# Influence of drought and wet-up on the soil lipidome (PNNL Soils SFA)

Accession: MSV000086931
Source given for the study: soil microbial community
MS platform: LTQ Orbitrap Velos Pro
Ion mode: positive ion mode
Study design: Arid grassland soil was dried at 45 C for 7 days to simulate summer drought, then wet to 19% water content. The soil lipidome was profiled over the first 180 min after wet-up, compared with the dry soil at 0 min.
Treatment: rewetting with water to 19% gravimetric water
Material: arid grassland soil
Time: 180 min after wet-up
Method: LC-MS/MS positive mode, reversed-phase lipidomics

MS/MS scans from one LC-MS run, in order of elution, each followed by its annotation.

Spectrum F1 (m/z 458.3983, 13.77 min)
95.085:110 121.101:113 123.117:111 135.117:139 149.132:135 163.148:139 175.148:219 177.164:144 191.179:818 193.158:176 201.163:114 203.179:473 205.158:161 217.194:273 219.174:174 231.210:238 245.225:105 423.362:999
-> Likely formula C30H48O2 ([M+NH4]+, ion C30H52NO2+). Class: Prenol lipids.
Assigned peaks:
- 423.362 = C30H47O+ (loss of H2O + NH3)
- 245.225 = C18H29+
- 231.210 = C17H27+
- 219.174 = C15H23O+
- 217.194 = C16H25+
- 205.158 = C14H21O+
- 203.179 = C15H23+
- 201.163 = C15H21+
- 193.158 = C13H21O+
- 191.179 = C14H23+
- 177.164 = C13H21+
- 175.148 = C13H19+
- 163.148 = C12H19+
- 149.132 = C11H17+
- 135.117 = C10H15+
- 123.117 = C9H15+
- 121.101 = C9H13+
- 95.085 = C7H11+

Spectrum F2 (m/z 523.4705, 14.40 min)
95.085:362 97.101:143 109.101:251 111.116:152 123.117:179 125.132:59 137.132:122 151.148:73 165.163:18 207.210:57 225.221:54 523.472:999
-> The ion is C33H63O4+.
Assigned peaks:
- 523.472 = C33H63O4+ (precursor)
- 225.221 = C15H29O+
- 207.210 = C15H27+
- 165.163 = C12H21+
- 151.148 = C11H19+
- 137.132 = C10H17+
- 125.132 = C9H17+
- 123.117 = C9H15+
- 111.116 = C8H15+
- 109.101 = C8H13+
- 97.101 = C7H13+
- 95.085 = C7H11+

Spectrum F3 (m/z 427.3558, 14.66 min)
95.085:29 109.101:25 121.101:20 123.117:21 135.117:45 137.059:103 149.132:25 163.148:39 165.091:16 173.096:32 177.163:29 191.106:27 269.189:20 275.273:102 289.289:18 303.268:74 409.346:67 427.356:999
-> The ion is C29H47O2+.
Assigned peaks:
- 427.356 = C29H47O2+ (precursor)
- 409.346 = C29H45O+ (loss of H2O)
- 303.268 = C21H35O+
- 289.289 = C21H37+
- 275.273 = C20H35+
- 269.189 = C19H25O+
- 191.106 = C12H15O2+
- 177.163 = C13H21+
- 173.096 = C12H13O+
- 165.091 = C10H13O2+
- 163.148 = C12H19+
- 149.132 = C11H17+
- 137.059 = C8H9O2+
- 135.117 = C10H15+
- 123.117 = C9H15+
- 121.101 = C9H13+
- 109.101 = C8H13+
- 95.085 = C7H11+

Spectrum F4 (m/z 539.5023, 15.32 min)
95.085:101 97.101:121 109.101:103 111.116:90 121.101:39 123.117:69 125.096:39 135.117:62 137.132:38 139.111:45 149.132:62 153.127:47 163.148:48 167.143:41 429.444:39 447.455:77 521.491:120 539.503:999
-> The ion is C34H67O4+.
Assigned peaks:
- 539.503 = C34H67O4+ (precursor)
- 521.491 = C34H65O3+ (loss of H2O)
- 447.455 = C31H59O+ (loss of C3H8O3)
- 429.444 = C31H57+
- 167.143 = C11H19O+
- 163.148 = C12H19+
- 153.127 = C10H17O+
- 149.132 = C11H17+
- 139.111 = C9H15O+
- 137.132 = C10H17+
- 135.117 = C10H15+
- 125.096 = C8H13O+
- 123.117 = C9H15+
- 121.101 = C9H13+
- 111.116 = C8H15+
- 109.101 = C8H13+
- 97.101 = C7H13+
- 95.085 = C7H11+

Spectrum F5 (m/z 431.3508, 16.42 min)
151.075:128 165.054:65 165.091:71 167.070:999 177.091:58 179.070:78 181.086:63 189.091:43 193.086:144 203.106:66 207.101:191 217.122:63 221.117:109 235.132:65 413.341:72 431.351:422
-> The ion is C28H47O3+.
Assigned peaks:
- 431.351 = C28H47O3+ (precursor)
- 413.341 = C28H45O2+ (loss of H2O)
- 235.132 = C14H19O3+
- 221.117 = C13H17O3+
- 217.122 = C14H17O2+
- 207.101 = C12H15O3+
- 203.106 = C13H15O2+
- 193.086 = C11H13O3+
- 189.091 = C12H13O2+
- 181.086 = C10H13O3+
- 179.070 = C10H11O3+
- 177.091 = C11H13O2+
- 167.070 = C9H11O3+
- 165.091 = C10H13O2+
- 165.054 = C9H9O3+
- 151.075 = C9H11O2+

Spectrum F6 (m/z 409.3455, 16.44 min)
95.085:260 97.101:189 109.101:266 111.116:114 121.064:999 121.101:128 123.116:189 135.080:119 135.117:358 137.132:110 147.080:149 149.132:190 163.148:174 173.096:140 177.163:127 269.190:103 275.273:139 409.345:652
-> The ion is C29H45O+.
Assigned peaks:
- 409.345 = C29H45O+ (precursor)
- 275.273 = C20H35+
- 269.190 = C19H25O+
- 177.163 = C13H21+
- 173.096 = C12H13O+
- 163.148 = C12H19+
- 149.132 = C11H17+
- 147.080 = C10H11O+
- 137.132 = C10H17+
- 135.117 = C10H15+
- 135.080 = C9H11O+
- 123.116 = C9H15+
- 121.101 = C9H13+
- 121.064 = C8H9O+
- 111.116 = C8H15+
- 109.101 = C8H13+
- 97.101 = C7H13+
- 95.085 = C7H11+

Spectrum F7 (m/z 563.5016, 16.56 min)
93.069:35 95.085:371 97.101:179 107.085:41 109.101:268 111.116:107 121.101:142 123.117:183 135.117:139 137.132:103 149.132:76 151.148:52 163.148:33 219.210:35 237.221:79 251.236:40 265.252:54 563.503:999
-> The ion is C36H67O4+.
Assigned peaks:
- 563.503 = C36H67O4+ (precursor)
- 265.252 = C18H33O+
- 251.236 = C17H31O+
- 237.221 = C16H29O+
- 219.210 = C16H27+
- 163.148 = C12H19+
- 151.148 = C11H19+
- 149.132 = C11H17+
- 137.132 = C10H17+
- 135.117 = C10H15+
- 123.117 = C9H15+
- 121.101 = C9H13+
- 111.116 = C8H15+
- 109.101 = C8H13+
- 107.085 = C8H11+
- 97.101 = C7H13+
- 95.085 = C7H11+
- 93.069 = C7H9+

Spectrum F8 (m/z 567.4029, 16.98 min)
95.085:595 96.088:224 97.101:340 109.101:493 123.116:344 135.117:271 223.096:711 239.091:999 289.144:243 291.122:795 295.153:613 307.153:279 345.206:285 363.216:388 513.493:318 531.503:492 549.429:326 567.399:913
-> Likely formula C36H54O5 ([M+H]+, ion C36H55O5+). Class: Prenol lipids.
Assigned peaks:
- 567.399 = C36H55O5+ (precursor)
- 363.216 = C21H31O5+
- 345.206 = C21H29O4+
- 307.153 = C17H23O5+
- 295.153 = C16H23O5+
- 291.122 = C16H19O5+
- 239.091 = C12H15O5+
- 223.096 = C12H15O4+
- 135.117 = C10H15+
- 123.116 = C9H15+
- 109.101 = C8H13+
- 97.101 = C7H13+
- 95.085 = C7H11+

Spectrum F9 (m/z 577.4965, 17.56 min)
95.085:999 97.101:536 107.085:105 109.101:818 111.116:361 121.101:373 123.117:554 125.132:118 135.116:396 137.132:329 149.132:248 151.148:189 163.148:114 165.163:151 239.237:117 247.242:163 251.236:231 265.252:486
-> Level 4: C40H65O2+.
Assigned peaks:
- 265.252 = C18H33O+
- 251.236 = C17H31O+
- 247.242 = C18H31+
- 239.237 = C16H31O+
- 165.163 = C12H21+
- 163.148 = C12H19+
- 151.148 = C11H19+
- 149.132 = C11H17+
- 137.132 = C10H17+
- 135.116 = C10H15+
- 125.132 = C9H17+
- 123.117 = C9H15+
- 121.101 = C9H13+
- 111.116 = C8H15+
- 109.101 = C8H13+
- 107.085 = C8H11+
- 97.101 = C7H13+
- 95.085 = C7H11+

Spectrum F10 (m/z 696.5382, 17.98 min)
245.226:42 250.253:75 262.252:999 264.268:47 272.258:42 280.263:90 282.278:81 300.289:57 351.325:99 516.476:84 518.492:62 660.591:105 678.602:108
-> Likely formula C40H73NO8 ([M+H]+, ion C40H74NO8+). Class: Sphingolipids.
Assigned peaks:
- 518.492 = C34H64NO2+
- 516.476 = C34H62NO2+
- 351.325 = C23H43O2+
- 300.289 = C18H38NO2+
- 282.278 = C18H36NO+
- 280.263 = C18H34NO+
- 272.258 = C16H34NO2+
- 264.268 = C18H34N+
- 262.252 = C18H32N+
- 250.253 = C17H32N+
- 245.226 = C18H29+

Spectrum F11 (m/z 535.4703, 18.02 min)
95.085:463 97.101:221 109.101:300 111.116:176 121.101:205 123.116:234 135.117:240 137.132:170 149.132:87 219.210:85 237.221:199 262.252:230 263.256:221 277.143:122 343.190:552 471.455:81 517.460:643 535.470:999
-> The ion is C34H63O4+.
Assigned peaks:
- 535.470 = C34H63O4+ (precursor)
- 517.460 = C34H61O3+ (loss of H2O)
- 471.455 = C33H59O+ (loss of CH2O2 + H2O)
- 237.221 = C16H29O+
- 219.210 = C16H27+
- 149.132 = C11H17+
- 137.132 = C10H17+
- 135.117 = C10H15+
- 123.116 = C9H15+
- 121.101 = C9H13+
- 111.116 = C8H15+
- 109.101 = C8H13+
- 97.101 = C7H13+
- 95.085 = C7H11+

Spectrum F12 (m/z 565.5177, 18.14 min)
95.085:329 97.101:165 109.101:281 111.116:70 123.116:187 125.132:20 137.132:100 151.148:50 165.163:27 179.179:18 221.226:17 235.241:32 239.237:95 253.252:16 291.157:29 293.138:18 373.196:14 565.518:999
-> The ion is C36H69O4+.
Assigned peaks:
- 565.518 = C36H69O4+ (precursor)
- 253.252 = C17H33O+
- 239.237 = C16H31O+
- 235.241 = C17H31+
- 221.226 = C16H29+
- 179.179 = C13H23+
- 165.163 = C12H21+
- 151.148 = C11H19+
- 137.132 = C10H17+
- 125.132 = C9H17+
- 123.116 = C9H15+
- 111.116 = C8H15+
- 109.101 = C8H13+
- 97.101 = C7H13+
- 95.085 = C7H11+
